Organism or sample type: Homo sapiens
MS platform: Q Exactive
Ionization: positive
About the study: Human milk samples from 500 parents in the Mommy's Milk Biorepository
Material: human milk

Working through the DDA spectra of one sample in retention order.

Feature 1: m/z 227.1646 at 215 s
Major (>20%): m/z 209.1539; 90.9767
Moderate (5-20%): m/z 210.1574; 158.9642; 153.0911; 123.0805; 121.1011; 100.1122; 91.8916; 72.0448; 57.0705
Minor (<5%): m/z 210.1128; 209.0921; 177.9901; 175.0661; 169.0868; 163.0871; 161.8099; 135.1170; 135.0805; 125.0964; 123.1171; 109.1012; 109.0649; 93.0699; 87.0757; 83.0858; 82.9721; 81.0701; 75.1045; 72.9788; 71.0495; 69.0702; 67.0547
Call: Ion C13H23O3+, likely [M+H]+ of C13H22O3; structure open. Estimated probability 0.91.
Peak formulas, by exact mass: 57.0705 C4H9+ | 69.0702 C5H9+ | 83.0858 C6H11+ | 109.0649 C7H9O+ | 109.1012 C8H13+ | 121.1011 C9H13+ | 123.0805 C8H11O+ | 153.0911 C9H13O2+ | 209.1539 C13H21O2+

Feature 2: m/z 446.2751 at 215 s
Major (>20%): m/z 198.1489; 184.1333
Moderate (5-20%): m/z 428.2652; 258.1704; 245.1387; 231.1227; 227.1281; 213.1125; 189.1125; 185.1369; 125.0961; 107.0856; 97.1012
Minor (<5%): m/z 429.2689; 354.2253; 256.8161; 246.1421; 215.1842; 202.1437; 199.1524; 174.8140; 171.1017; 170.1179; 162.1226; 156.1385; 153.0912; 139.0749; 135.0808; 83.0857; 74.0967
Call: The ion is C22H40NO8+. Estimated probability 0.99.
Peak formulas, by exact mass: 97.1012 C7H13+ | 107.0856 C8H11+ | 125.0961 C8H13O+ | 153.0912 C9H13O2+ | 170.1179 C9H16NO2+ | 184.1333 C10H18NO2+ | 189.1125 C9H17O4+ | 198.1489 C11H20NO2+ | 202.1437 C10H20NO3+ | 213.1125 C11H17O4+ | 227.1281 C12H19O4+ | 231.1227 C11H19O5+ | 245.1387 C12H21O5+ | 258.1704 C13H24NO4+ | 428.2652 C22H38NO7+

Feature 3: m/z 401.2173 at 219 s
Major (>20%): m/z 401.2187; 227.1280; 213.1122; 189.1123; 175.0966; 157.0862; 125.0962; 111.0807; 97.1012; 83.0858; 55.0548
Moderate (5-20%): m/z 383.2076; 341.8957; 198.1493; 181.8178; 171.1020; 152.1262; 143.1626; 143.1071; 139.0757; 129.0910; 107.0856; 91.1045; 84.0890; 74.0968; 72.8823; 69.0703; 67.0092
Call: Best ion formula, uncertain: C20H33O8+. Estimated probability 0.70.
Peak formulas, by exact mass: 55.0548 C4H7+ | 69.0703 C5H9+ | 83.0858 C6H11+ | 97.1012 C7H13+ | 107.0856 C8H11+ | 111.0807 C7H11O+ | 125.0962 C8H13O+ | 129.0910 C7H13O2+ | 139.0757 C8H11O2+ | 143.1071 C8H15O2+ | 157.0862 C8H13O3+ | 171.1020 C9H15O3+ | 175.0966 C8H15O4+ | 189.1123 C9H17O4+ | 213.1122 C11H17O4+ | 227.1280 C12H19O4+ | 383.2076 C20H31O7+ | 401.2187 C20H33O8+ (precursor)

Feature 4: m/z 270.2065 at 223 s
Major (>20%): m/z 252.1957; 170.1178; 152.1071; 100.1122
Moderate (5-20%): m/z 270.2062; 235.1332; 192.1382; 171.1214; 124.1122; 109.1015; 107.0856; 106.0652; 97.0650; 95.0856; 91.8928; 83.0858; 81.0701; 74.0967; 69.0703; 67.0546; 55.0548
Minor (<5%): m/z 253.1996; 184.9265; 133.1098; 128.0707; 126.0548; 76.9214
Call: The ion is C15H28NO3+. Estimated probability 1.00.
Peak formulas, by exact mass: 55.0548 C4H7+ | 67.0546 C5H7+ | 69.0703 C5H9+ | 74.0967 C4H12N+ | 81.0701 C6H9+ | 83.0858 C6H11+ | 95.0856 C7H11+ | 97.0650 C6H9O+ | 100.1122 C6H14N+ | 106.0652 C7H8N+ | 107.0856 C8H11+ | 109.1015 C8H13+ | 124.1122 C8H14N+ | 126.0548 C6H8NO2+ | 128.0707 C6H10NO2+ | 152.1071 C9H14NO+ | 170.1178 C9H16NO2+ | 192.1382 C12H18NO+ | 252.1957 C15H26NO2+ | 270.2062 C15H28NO3+ (precursor)

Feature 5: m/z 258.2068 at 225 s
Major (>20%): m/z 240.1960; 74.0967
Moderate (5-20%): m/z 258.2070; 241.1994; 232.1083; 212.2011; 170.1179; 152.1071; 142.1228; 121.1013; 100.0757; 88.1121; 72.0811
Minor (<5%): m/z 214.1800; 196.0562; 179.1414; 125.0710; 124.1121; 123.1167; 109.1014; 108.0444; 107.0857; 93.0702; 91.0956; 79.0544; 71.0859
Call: Ion C14H28NO3+, likely [M+H]+ of C14H27NO3; structure open. Estimated probability 0.92.
Ranked candidates for C14H27NO3 [M+H]+: 10-(diethylamino)-10-oxodecanoic acid, CCN(CC)C(=O)CCCCCCCCC(=O)O, p=0.18 | CC(C)CNC(=O)CCCCCCCCC(=O)O (in silico), p=0.04 | 9-oxo-9-(pentylamino)nonanoic acid, CCCCCNC(=O)CCCCCCCC(=O)O, p=0.03 | something else, p=0.75
Peak formulas, by exact mass: 72.0811 C4H10N+ | 74.0967 C4H12N+ | 88.1121 C5H14N+ | 100.0757 C5H10NO+ | 121.1013 C9H13+ | 124.1121 C8H14N+ | 142.1228 C8H16NO+ | 170.1179 C9H16NO2+ | 212.2011 C13H26NO+ | 240.1960 C14H26NO2+ | 258.2070 C14H28NO3+ (precursor)

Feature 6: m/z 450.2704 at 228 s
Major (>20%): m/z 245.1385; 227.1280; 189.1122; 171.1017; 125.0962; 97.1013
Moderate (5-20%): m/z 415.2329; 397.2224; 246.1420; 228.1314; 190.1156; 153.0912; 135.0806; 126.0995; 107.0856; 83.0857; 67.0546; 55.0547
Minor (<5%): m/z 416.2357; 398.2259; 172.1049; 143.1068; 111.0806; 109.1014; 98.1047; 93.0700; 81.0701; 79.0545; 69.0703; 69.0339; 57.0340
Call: Best ion formula, uncertain: C21H40NO9+.
Peak formulas, by exact mass: 55.0547 C4H7+ | 67.0546 C5H7+ | 83.0857 C6H11+ | 97.1013 C7H13+ | 107.0856 C8H11+ | 125.0962 C8H13O+ | 135.0806 C9H11O+ | 143.1068 C8H15O2+ | 153.0912 C9H13O2+ | 171.1017 C9H15O3+ | 189.1122 C9H17O4+ | 227.1280 C12H19O4+ | 245.1385 C12H21O5+ | 397.2224 C21H33O7+ | 415.2329 C21H35O8+

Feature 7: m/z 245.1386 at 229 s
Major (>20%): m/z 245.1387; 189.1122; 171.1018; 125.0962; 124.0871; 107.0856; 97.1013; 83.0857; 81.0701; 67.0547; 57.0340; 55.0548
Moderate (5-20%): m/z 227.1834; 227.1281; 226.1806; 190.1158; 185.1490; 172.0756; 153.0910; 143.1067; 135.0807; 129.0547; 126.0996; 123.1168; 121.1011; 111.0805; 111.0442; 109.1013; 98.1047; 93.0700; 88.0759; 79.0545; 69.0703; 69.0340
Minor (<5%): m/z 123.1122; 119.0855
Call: The ion is C12H21O5+. Estimated probability 1.00. May be an in-source fragment of 6.
Peak formulas, by exact mass: 55.0548 C4H7+ | 57.0340 C3H5O+ | 67.0547 C5H7+ | 69.0340 C4H5O+ | 69.0703 C5H9+ | 79.0545 C6H7+ | 81.0701 C6H9+ | 83.0857 C6H11+ | 93.0700 C7H9+ | 97.1013 C7H13+ | 107.0856 C8H11+ | 109.1013 C8H13+ | 111.0442 C6H7O2+ | 111.0805 C7H11O+ | 119.0855 C9H11+ | 121.1011 C9H13+ | 123.1168 C9H15+ | 125.0962 C8H13O+ | 129.0547 C6H9O3+ | 135.0807 C9H11O+ | 143.1067 C8H15O2+ | 153.0910 C9H13O2+ | 171.1018 C9H15O3+ | 189.1122 C9H17O4+ | 227.1281 C12H19O4+ | 245.1387 C12H21O5+ (precursor)

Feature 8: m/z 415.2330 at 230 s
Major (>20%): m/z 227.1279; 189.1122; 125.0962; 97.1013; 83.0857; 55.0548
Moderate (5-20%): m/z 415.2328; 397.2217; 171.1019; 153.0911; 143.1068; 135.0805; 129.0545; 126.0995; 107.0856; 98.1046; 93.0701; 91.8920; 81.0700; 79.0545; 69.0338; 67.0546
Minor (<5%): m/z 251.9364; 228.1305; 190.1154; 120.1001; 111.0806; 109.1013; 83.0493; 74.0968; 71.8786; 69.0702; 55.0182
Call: The ion is C21H35O8+. Estimated probability 0.94.
Peak formulas, by exact mass: 55.0548 C4H7+ | 67.0546 C5H7+ | 69.0338 C4H5O+ | 79.0545 C6H7+ | 81.0700 C6H9+ | 83.0857 C6H11+ | 93.0701 C7H9+ | 97.1013 C7H13+ | 107.0856 C8H11+ | 109.1013 C8H13+ | 111.0806 C7H11O+ | 125.0962 C8H13O+ | 129.0545 C6H9O3+ | 135.0805 C9H11O+ | 143.1068 C8H15O2+ | 153.0911 C9H13O2+ | 171.1019 C9H15O3+ | 189.1122 C9H17O4+ | 227.1279 C12H19O4+ | 397.2217 C21H33O7+ | 415.2328 C21H35O8+ (precursor)

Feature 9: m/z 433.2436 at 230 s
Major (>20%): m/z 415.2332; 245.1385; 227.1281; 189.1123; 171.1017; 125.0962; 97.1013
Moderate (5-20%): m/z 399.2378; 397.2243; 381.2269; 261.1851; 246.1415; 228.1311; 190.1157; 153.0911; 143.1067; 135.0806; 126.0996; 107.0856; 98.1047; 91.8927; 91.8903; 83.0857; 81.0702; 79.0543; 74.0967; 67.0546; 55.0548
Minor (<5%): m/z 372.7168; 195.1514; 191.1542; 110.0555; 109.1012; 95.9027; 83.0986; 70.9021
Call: Best ion formula, uncertain: C21H37O9+.
Peak formulas, by exact mass: 55.0548 C4H7+ | 67.0546 C5H7+ | 79.0543 C6H7+ | 81.0702 C6H9+ | 83.0857 C6H11+ | 97.1013 C7H13+ | 107.0856 C8H11+ | 109.1012 C8H13+ | 125.0962 C8H13O+ | 135.0806 C9H11O+ | 143.1067 C8H15O2+ | 153.0911 C9H13O2+ | 171.1017 C9H15O3+ | 189.1123 C9H17O4+ | 227.1281 C12H19O4+ | 245.1385 C12H21O5+ | 415.2332 C21H35O8+

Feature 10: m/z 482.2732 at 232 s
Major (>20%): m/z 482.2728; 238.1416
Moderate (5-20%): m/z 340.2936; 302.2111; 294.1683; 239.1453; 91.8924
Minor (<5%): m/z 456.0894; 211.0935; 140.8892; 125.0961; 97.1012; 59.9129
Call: Ion C23H41NNaO8+, likely [M+Na]+ of C23H41NO8; structure open. This ion alone may not settle the call. Estimated probability 0.91.
Peak formulas, by exact mass: 97.1012 C7H13+ | 125.0961 C8H13O+ | 211.0935 C9H16NaO4+ | 238.1416 C11H21NNaO3+ | 294.1683 C14H25NNaO4+ | 482.2728 C23H41NNaO8+ (precursor)

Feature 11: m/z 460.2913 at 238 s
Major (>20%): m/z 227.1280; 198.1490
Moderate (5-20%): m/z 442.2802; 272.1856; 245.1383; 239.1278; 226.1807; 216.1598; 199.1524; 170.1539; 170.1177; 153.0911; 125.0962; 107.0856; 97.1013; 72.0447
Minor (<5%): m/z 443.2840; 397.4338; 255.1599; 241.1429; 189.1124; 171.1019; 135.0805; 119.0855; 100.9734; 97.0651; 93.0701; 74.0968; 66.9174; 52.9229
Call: The ion is C23H42NO8+. Estimated probability 0.99.
Peak formulas, by exact mass: 72.0447 C3H6NO+ | 74.0968 C4H12N+ | 97.1013 C7H13+ | 107.0856 C8H11+ | 125.0962 C8H13O+ | 135.0805 C9H11O+ | 153.0911 C9H13O2+ | 170.1177 C9H16NO2+ | 170.1539 C10H20NO+ | 189.1124 C9H17O4+ | 198.1490 C11H20NO2+ | 216.1598 C11H22NO3+ | 226.1807 C13H24NO2+ | 227.1280 C12H19O4+ | 239.1278 C13H19O4+ | 245.1383 C12H21O5+ | 255.1599 C14H23O4+ | 272.1856 C14H26NO4+ | 442.2802 C23H40NO7+

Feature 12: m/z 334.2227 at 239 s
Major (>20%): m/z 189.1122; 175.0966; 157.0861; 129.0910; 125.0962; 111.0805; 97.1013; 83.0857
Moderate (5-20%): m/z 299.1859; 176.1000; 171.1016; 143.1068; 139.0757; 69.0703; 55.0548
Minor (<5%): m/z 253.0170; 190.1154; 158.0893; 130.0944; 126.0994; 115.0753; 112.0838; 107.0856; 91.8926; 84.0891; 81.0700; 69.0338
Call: Ion C16H32NO6+, likely [M+NH4]+ of C16H28O6; structure open. Estimated probability 0.98.
Peak formulas, by exact mass: 55.0548 C4H7+ | 69.0703 C5H9+ | 83.0857 C6H11+ | 97.1013 C7H13+ | 107.0856 C8H11+ | 111.0805 C7H11O+ | 125.0962 C8H13O+ | 129.0910 C7H13O2+ | 139.0757 C8H11O2+ | 143.1068 C8H15O2+ | 157.0861 C8H13O3+ | 171.1016 C9H15O3+ | 175.0966 C8H15O4+ | 189.1122 C9H17O4+ | 299.1859 C16H27O5+

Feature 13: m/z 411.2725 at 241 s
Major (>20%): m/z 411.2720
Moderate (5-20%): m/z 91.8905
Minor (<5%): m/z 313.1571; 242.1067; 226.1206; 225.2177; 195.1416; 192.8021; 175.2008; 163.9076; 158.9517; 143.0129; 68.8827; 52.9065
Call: No confident match or formula.

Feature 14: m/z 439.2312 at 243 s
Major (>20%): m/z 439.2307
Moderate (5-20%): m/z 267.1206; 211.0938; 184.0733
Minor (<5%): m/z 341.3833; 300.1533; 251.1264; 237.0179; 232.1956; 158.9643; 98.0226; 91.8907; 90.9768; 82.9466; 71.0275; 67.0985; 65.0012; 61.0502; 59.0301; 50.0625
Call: No annotation.

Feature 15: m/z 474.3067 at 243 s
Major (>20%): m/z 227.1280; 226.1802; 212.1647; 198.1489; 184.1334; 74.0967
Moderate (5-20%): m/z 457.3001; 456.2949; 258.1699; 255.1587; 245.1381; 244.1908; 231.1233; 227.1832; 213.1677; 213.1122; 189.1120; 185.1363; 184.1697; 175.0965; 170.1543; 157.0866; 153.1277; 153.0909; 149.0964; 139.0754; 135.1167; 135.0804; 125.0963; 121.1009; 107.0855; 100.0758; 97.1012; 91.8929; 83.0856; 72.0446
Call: The ion is C24H44NO8+. Estimated probability 0.93.
Peak formulas, by exact mass: 72.0446 C3H6NO+ | 74.0967 C4H12N+ | 83.0856 C6H11+ | 97.1012 C7H13+ | 100.0758 C5H10NO+ | 107.0855 C8H11+ | 121.1009 C9H13+ | 125.0963 C8H13O+ | 135.0804 C9H11O+ | 135.1167 C10H15+ | 139.0754 C8H11O2+ | 149.0964 C10H13O+ | 153.0909 C9H13O2+ | 153.1277 C10H17O+ | 157.0866 C8H13O3+ | 170.1543 C10H20NO+ | 175.0965 C8H15O4+ | 184.1334 C10H18NO2+ | 184.1697 C11H22NO+ | 189.1120 C9H17O4+ | 198.1489 C11H20NO2+ | 212.1647 C12H22NO2+ | 213.1122 C11H17O4+ | 226.1802 C13H24NO2+ | 227.1280 C12H19O4+ | 231.1233 C11H19O5+ | 244.1908 C13H26NO3+ | 245.1381 C12H21O5+ | 255.1587 C14H23O4+ | 258.1699 C13H24NO4+ | 456.2949 C24H42NO7+

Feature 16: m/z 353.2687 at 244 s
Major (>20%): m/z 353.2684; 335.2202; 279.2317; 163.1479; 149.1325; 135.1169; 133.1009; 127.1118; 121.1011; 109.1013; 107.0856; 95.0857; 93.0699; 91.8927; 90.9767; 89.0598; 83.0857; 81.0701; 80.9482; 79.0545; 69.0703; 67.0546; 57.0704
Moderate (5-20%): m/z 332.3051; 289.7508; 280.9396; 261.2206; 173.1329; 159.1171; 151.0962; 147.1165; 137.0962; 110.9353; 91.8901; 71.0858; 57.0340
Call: The ion is C21H37O4+. Estimated probability 1.00.
Peak formulas, by exact mass: 57.0340 C3H5O+ | 57.0704 C4H9+ | 67.0546 C5H7+ | 69.0703 C5H9+ | 71.0858 C5H11+ | 79.0545 C6H7+ | 81.0701 C6H9+ | 83.0857 C6H11+ | 93.0699 C7H9+ | 95.0857 C7H11+ | 107.0856 C8H11+ | 109.1013 C8H13+ | 121.1011 C9H13+ | 127.1118 C8H15O+ | 133.1009 C10H13+ | 135.1169 C10H15+ | 137.0962 C9H13O+ | 147.1165 C11H15+ | 149.1325 C11H17+ | 151.0962 C6H15O4+ | 159.1171 C12H15+ | 163.1479 C12H19+ | 173.1329 C13H17+ | 261.2206 C18H29O+ | 279.2317 C18H31O2+ | 353.2684 C21H37O4+ (precursor)

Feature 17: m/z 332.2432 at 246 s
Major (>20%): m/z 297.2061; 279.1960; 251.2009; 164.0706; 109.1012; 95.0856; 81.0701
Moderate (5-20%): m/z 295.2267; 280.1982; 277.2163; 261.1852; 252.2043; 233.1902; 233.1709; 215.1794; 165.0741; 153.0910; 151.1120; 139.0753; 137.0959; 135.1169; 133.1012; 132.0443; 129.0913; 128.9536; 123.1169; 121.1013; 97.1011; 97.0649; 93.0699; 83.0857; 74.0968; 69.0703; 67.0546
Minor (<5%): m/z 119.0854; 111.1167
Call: The ion is C17H34NO5+. Estimated probability 0.97.
Peak formulas, by exact mass: 67.0546 C5H7+ | 69.0703 C5H9+ | 81.0701 C6H9+ | 83.0857 C6H11+ | 93.0699 C7H9+ | 95.0856 C7H11+ | 97.0649 C6H9O+ | 97.1011 C7H13+ | 109.1012 C8H13+ | 111.1167 C8H15+ | 119.0854 C9H11+ | 121.1013 C9H13+ | 123.1169 C9H15+ | 129.0913 C7H13O2+ | 133.1012 C10H13+ | 135.1169 C10H15+ | 137.0959 C9H13O+ | 139.0753 C8H11O2+ | 151.1120 C10H15O+ | 153.0910 C9H13O2+ | 164.0706 C9H10NO2+ | 215.1794 C16H23+ | 233.1902 C16H25O+ | 251.2009 C16H27O2+ | 261.1852 C17H25O2+ | 279.1960 C17H27O3+ | 297.2061 C17H29O4+

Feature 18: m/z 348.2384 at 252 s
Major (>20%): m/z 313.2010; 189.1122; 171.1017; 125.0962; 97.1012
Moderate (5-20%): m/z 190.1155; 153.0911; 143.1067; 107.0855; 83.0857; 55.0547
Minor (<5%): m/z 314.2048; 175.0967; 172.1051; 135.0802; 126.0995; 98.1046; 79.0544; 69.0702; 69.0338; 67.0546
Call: Ion C17H34NO6+, likely [M+NH4]+ of C17H30O6; structure open. Estimated probability 0.98.
Peak formulas, by exact mass: 55.0547 C4H7+ | 83.0857 C6H11+ | 97.1012 C7H13+ | 107.0855 C8H11+ | 125.0962 C8H13O+ | 135.0802 C9H11O+ | 143.1067 C8H15O2+ | 153.0911 C9H13O2+ | 171.1017 C9H15O3+ | 189.1122 C9H17O4+ | 313.2010 C17H29O5+
